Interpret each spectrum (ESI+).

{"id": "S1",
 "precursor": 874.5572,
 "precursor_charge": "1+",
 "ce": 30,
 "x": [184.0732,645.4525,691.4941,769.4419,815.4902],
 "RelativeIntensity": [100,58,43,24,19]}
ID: Composition C47H82NNaO10P+; not identified further. Another ion of the same compound would help confirm this. Elutes at 383 s.

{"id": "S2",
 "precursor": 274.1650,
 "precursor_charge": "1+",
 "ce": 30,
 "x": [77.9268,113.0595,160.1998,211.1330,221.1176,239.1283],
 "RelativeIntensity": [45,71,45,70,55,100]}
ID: Ion C13H24NO5+, likely [M+NH4]+ of C13H20O5; structure open. Elutes at 383 s.
Peak formulas, by exact mass: m/z 113.0595 C6H9O2+ loss of C7H15NO3 | m/z 211.1330 C12H19O3+ loss of CH5NO2 | m/z 221.1176 C13H17O3+ loss of 2 H2O + NH3 | m/z 239.1283 C13H19O4+ loss of H2O + NH3

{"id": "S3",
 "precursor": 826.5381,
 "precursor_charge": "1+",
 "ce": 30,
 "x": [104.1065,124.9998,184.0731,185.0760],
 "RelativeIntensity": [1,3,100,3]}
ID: [M+H]+ of PC 40:10, C48H76NO8P. Elutes at 383 s.
Peak formulas, by exact mass: m/z 184.0731 C5H15NO4P+

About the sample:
Organism or sample type: Caenorhabditis elegans
Instrument: Thermo Orbitrap ID-X Tribrid
Run details: method: positive mode lipidomics, C18; material: whole worms (day 1 adults); medium: NGM plates with OP50, 51 mM NaCl; genotype: wild type; time: day 1 adult; chromatography: Reversed phase; Thermo Accucore Vanquish C18+ UHPLC (100 x 2.1mm, 1.5um)
Study: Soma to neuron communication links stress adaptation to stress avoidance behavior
